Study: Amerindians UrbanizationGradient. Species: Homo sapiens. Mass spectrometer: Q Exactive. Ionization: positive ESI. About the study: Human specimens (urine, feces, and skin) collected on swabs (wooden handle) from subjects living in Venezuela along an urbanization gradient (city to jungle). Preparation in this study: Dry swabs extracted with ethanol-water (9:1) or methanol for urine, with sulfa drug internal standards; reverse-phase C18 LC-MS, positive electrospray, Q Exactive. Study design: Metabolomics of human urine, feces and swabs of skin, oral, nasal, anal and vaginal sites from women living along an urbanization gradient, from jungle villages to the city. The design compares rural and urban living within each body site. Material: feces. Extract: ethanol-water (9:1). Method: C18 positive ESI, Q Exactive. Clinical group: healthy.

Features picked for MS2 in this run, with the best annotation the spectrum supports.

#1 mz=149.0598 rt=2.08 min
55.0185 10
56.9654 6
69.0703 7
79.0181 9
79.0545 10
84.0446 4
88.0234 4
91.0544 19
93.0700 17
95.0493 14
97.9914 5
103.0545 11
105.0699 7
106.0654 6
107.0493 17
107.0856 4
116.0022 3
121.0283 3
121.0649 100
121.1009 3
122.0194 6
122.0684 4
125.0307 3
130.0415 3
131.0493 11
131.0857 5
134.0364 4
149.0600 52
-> Ion formula C9H9O2+; adduct and structure open. Estimated probability 1.00.
Annotated peaks: 55.0185: C3H3O+; 79.0181: C5H3O+; 79.0545: C6H7+; 91.0544: C7H7+; 93.0700: C7H9+; 95.0493: C6H7O+; 103.0545: C8H7+; 105.0699: C8H9+; 107.0493: C7H7O+; 121.0649: C8H9O+; 131.0493: C9H7O+; 149.0600: precursor

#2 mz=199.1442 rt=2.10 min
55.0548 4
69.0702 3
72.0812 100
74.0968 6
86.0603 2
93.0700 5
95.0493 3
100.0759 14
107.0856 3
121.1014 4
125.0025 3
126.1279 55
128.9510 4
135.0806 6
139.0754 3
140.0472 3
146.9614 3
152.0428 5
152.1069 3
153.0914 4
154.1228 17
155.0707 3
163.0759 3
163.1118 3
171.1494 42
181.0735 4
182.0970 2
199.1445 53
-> Ion formula C10H19N2O2+; adduct and structure open. Likely class: Carboxylic acids and derivatives. Estimated probability 1.00.
Annotated peaks: 72.0812: C4H10N+; 74.0968: C4H12N+; 93.0700: C7H9+; 100.0759: C5H10NO+; 126.1279: C8H16N+; 135.0806: C9H11O+; 154.1228: C9H16NO+; 171.1494: C9H19N2O+; 199.1445: precursor

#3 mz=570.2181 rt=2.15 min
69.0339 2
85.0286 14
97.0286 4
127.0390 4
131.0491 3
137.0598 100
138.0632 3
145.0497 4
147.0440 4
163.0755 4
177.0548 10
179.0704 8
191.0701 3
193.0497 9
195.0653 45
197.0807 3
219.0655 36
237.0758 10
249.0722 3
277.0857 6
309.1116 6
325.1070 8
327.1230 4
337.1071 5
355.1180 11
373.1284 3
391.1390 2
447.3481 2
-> Likely formula C26H32O13 ([M+NH4]+, ion C26H36NO13+). Estimated probability 0.99.
Annotated peaks: 85.0286: C4H5O2+; 97.0286: C5H5O2+; 137.0598: C8H9O2+; 145.0497: C6H9O4+; 177.0548: C10H9O3+; 179.0704: C10H11O3+; 193.0497: C10H9O4+; 195.0653: C10H11O4+; 219.0655: C12H11O4+; 237.0758: C12H13O5+; 277.0857: C18H13O3+; 309.1116: C19H17O4+

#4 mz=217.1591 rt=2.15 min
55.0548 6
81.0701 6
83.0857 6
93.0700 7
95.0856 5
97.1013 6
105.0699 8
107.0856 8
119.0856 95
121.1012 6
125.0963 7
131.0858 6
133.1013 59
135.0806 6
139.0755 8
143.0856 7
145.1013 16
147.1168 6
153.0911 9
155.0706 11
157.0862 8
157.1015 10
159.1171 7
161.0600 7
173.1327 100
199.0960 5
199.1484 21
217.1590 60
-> Ion formula C15H21O+; adduct and structure open. Estimated probability 1.00.
Annotated peaks: 55.0548: C4H7+; 81.0701: C6H9+; 83.0857: C6H11+; 93.0700: C7H9+; 95.0856: C7H11+; 97.1013: C7H13+; 105.0699: C8H9+; 107.0856: C8H11+; 119.0856: C9H11+; 125.0963: C8H13O+; 131.0858: C10H11+; 133.1013: C10H13+; 135.0806: C9H11O+; 143.0856: C11H11+; 145.1013: C11H13+; 147.1168: C11H15+; 157.1015: C12H13+; 159.1171: C12H15+; 173.1327: C13H17+; 199.1484: C15H19+; 217.1590: precursor

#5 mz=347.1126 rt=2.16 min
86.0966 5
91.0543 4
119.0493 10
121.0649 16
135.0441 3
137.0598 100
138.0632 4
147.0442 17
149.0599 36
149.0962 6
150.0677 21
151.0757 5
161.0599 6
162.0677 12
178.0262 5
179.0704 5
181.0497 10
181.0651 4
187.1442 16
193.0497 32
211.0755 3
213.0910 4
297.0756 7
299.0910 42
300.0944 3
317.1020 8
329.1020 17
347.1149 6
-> Ion formula C18H19O7+; adduct and structure open. Estimated probability 1.00.
Annotated peaks: 119.0493: C8H7O+; 121.0649: C8H9O+; 137.0598: C8H9O2+; 147.0442: C9H7O2+; 149.0599: C9H9O2+; 149.0962: C10H13O+; 150.0677: C9H10O2+•; 151.0757: C9H11O2+; 161.0599: C10H9O2+; 162.0677: C10H10O2+•; 179.0704: C10H11O3+; 181.0497: C9H9O4+; 181.0651: C13H9O+; 193.0497: C10H9O4+; 297.0756: C17H13O5+; 299.0910: C17H15O5+; 317.1020: C17H17O6+; 329.1020: C18H17O6+; 347.1149: precursor
Structure candidates, most likely first: 0.27 guaiacylglycerol-beta-vanillic acid ether, COc1cc(C(O)C(CO)Oc2ccc(C(=O)O)cc2OC)ccc1O as [M+H-H2O]+; 0.05 COc1cc(C2Oc3cc(C=O)cc(OC)c3OC2CO)ccc1O as [M+H]+; 0.05 COc1cc(C2Oc3c(OC)cc(C(=O)O)cc3C2CO)ccc1O as [M+H]+; 0.63 none of these

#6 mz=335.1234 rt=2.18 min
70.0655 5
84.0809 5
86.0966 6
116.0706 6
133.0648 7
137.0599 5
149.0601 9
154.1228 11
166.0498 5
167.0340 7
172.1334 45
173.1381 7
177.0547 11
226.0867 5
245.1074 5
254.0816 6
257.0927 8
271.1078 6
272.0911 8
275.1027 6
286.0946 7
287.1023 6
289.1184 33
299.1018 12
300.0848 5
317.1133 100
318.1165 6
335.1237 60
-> Likely formula C16H18N2O6 ([M+H]+, ion C16H19N2O6+). Estimated probability 0.78.
Annotated peaks: 70.0655: C4H8N+; 84.0809: C5H10N+; 86.0966: C5H12N+; 116.0706: C5H10NO2+; 133.0648: C9H9O+; 137.0599: C8H9O2+; 149.0601: C9H9O2+; 166.0498: C8H8NO3+; 167.0340: C8H7O4+; 177.0547: C10H9O3+; 226.0867: C14H12NO2+; 254.0816: C15H12NO3+; 257.0927: C14H13N2O3+; 271.1078: C15H15N2O3+; 272.0911: C15H14NO4+; 275.1027: C14H15N2O4+; 287.1023: C15H15N2O4+; 289.1184: C15H17N2O4+; 299.1018: C16H15N2O4+; 317.1133: C16H17N2O5+; 335.1237: precursor

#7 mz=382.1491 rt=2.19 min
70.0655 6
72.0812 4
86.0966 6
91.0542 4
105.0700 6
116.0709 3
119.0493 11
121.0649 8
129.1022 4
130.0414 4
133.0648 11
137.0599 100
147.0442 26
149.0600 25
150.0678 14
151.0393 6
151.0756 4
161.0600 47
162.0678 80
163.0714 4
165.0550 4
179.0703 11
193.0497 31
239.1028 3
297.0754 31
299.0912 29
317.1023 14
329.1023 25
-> Ion formula C18H24NO8+; adduct and structure open. Estimated probability 1.00.
Annotated peaks: 105.0700: C8H9+; 119.0493: C8H7O+; 121.0649: C8H9O+; 133.0648: C9H9O+; 137.0599: C8H9O2+; 147.0442: C9H7O2+; 149.0600: C9H9O2+; 150.0678: C9H10O2+•; 151.0393: C8H7O3+; 161.0600: C10H9O2+; 162.0678: C10H10O2+•; 165.0550: C9H9O3+; 179.0703: C10H11O3+; 193.0497: C10H9O4+; 297.0754: C17H13O5+; 299.0912: C17H15O5+; 317.1023: C17H17O6+; 329.1023: C18H17O6+

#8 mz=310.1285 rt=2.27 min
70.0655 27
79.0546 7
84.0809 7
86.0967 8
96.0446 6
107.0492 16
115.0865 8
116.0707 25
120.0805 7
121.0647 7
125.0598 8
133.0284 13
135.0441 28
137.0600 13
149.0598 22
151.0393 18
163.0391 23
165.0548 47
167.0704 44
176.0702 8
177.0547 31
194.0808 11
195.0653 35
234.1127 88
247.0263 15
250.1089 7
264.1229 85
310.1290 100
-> Likely formula C15H19NO6 ([M+H]+, ion C15H20NO6+). Estimated probability 0.95.
Annotated peaks: 70.0655: C4H8N+; 79.0546: C6H7+; 84.0809: C5H10N+; 86.0967: C5H12N+; 96.0446: C5H6NO+; 107.0492: C7H7O+; 116.0707: C5H10NO2+; 120.0805: C8H10N+; 121.0647: C8H9O+; 125.0598: C7H9O2+; 133.0284: C8H5O2+; 135.0441: C8H7O2+; 137.0600: C8H9O2+; 149.0598: C9H9O2+; 151.0393: C8H7O3+; 163.0391: C9H7O3+; 165.0548: C9H9O3+; 167.0704: C9H11O3+; 176.0702: C10H10NO2+; 177.0547: C10H9O3+; 194.0808: C10H12NO3+; 195.0653: C10H11O4+; 234.1127: C13H16NO3+; 250.1089: C13H16NO4+; 264.1229: C14H18NO4+; 310.1290: precursor
Structure candidates for C15H19NO6 [M+H]+, most likely first: 0.12 COc1cc(CC(O)C(=O)N2CCCC2C(=O)O)ccc1O (in silico); 0.88 none of these
